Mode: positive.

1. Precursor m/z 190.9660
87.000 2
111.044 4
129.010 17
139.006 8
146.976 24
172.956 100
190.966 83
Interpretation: C7H5Cl2O2+; most likely C7H4Cl2O2 as [M+H]+. No structure assigned. It comes off at 3 s.
Ranked candidates for C7H4Cl2O2 [M+H]+: 2,4-Dichlorobenzoic acid, O=C(O)c1ccc(Cl)cc1Cl 0.30; 2,6-dichlorobenzoic acid, O=C(O)c1c(Cl)cccc1Cl 0.10; 2,5-dichlorobenzoic acid, O=C(O)c1cc(Cl)ccc1Cl 0.09; 3,4-dichlorobenzoic acid, O=C(O)c1ccc(Cl)c(Cl)c1 0.05; 2,3-dichlorobenzoic acid, O=C(O)c1cccc(Cl)c1Cl 0.05; other 0.41
Peak assignments: 146.976 C6H5Cl2+ (CO2 lost); 172.956 C7H3Cl2O+ (H2O lost); 190.966 precursor

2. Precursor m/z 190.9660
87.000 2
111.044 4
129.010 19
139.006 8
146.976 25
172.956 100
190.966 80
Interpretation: C7H5Cl2O2+; most likely C7H4Cl2O2 as [M+H]+. No structure assigned. Likely class: Benzene and substituted derivatives. It comes off at 24 s.
Ranked candidates for C7H4Cl2O2 [M+H]+: 2,4-Dichlorobenzoic acid, O=C(O)c1ccc(Cl)cc1Cl 0.30; 2,6-dichlorobenzoic acid, O=C(O)c1c(Cl)cccc1Cl 0.10; 2,5-dichlorobenzoic acid, O=C(O)c1cc(Cl)ccc1Cl 0.09; 3,4-dichlorobenzoic acid, O=C(O)c1ccc(Cl)c(Cl)c1 0.05; 2,3-dichlorobenzoic acid, O=C(O)c1cccc(Cl)c1Cl 0.05; other 0.41
Peak assignments: 146.976 C6H5Cl2+ (CO2 lost); 172.956 C7H3Cl2O+ (H2O lost); 190.966 precursor

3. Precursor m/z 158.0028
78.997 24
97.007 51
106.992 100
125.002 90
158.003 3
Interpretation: Not annotated. It comes off at 33 s.

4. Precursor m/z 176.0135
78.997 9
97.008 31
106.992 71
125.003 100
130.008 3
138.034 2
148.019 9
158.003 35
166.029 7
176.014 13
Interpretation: Unassigned. It comes off at 33 s.

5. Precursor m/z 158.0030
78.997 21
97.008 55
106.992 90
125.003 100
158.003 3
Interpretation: No annotation. It comes off at 39 s.

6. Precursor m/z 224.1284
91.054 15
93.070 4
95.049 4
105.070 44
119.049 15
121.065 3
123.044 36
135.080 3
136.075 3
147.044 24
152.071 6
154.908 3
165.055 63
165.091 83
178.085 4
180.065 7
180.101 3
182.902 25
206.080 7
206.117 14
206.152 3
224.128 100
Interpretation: Composition C12H18NO3+; not identified further. It comes off at 41 s.
Peak assignments: 91.054 C7H7+; 93.070 C7H9+; 95.049 C6H7O+; 105.070 C8H9+; 119.049 C8H7O+; 121.065 C8H9O+; 123.044 C7H7O2+; 147.044 C9H7O2+ (C3H11NO lost); 152.071 C8H10NO2+ (C4H8O lost); 165.055 C9H9O3+ (C3H9N lost); 165.091 C10H13O2+ (C2H5NO lost); 180.065 C9H10NO3+ (C3H8 lost); 206.117 C12H16NO2+ (H2O lost); 224.128 precursor

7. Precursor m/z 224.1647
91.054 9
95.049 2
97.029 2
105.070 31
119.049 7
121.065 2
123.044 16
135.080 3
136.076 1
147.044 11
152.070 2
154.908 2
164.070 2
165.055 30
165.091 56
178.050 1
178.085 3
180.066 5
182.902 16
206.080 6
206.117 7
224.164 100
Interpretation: Composition C13H22NO2+; not identified further. It comes off at 43 s.
Peak assignments: 91.054 C7H7+; 97.029 C5H5O2+; 105.070 C8H9+; 119.049 C8H7O+; 123.044 C7H7O2+; 135.080 C9H11O+ (C4H11NO lost); 165.091 C10H13O2+ (C3H9N lost); 224.164 precursor

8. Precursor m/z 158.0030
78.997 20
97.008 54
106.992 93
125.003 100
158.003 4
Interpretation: Not annotated. It comes off at 45 s.

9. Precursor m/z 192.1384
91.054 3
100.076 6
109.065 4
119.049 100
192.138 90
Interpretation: Composition C12H18NO+; not identified further. It comes off at 46 s.
Peak assignments: 100.076 C5H10NO+ (C7H8 lost); 119.049 C8H7O+ (C4H11N lost); 192.138 precursor

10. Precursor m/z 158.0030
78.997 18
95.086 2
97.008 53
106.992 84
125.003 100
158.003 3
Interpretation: Unknown. It comes off at 50 s.

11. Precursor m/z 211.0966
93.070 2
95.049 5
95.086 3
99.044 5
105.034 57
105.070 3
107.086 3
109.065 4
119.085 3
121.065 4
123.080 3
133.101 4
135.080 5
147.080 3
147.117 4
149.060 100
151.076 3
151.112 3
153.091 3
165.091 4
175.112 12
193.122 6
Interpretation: Composition C11H15O4+; not identified further. Likely class: Benzene and substituted derivatives. It comes off at 53 s.
Peak assignments: 95.049 C6H7O+; 99.044 C5H7O2+; 105.034 C7H5O+; 109.065 C7H9O+; 135.080 C9H11O+ (C2H4O3 lost); 149.060 C9H9O2+ (C2H6O2 lost)

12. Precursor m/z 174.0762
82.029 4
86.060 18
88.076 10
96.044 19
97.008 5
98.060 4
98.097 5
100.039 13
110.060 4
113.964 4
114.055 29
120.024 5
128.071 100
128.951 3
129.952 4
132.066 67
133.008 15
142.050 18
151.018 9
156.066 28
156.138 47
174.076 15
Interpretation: C7H12NO4+; most likely C7H11NO4 as [M+H]+. No structure assigned. It comes off at 54 s.
Peak assignments: 86.060 C4H8NO+ (C3H4O3 lost); 88.076 C4H10NO+ (C3H2O3 lost); 96.044 C5H6NO+ (C2H6O3 lost); 100.039 C4H6NO2+ (C3H6O2 lost); 114.055 C5H8NO2+ (C2H4O2 lost); 128.071 C6H10NO2+ (CH2O2 lost); 132.066 C5H10NO3+ (C2H2O lost); 142.050 C6H8NO3+ (CH4O lost); 156.066 C7H10NO3+ (H2O lost); 174.076 precursor

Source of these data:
Source given for the study: environmental samples
Mass spectrometer: Q Exactive
Study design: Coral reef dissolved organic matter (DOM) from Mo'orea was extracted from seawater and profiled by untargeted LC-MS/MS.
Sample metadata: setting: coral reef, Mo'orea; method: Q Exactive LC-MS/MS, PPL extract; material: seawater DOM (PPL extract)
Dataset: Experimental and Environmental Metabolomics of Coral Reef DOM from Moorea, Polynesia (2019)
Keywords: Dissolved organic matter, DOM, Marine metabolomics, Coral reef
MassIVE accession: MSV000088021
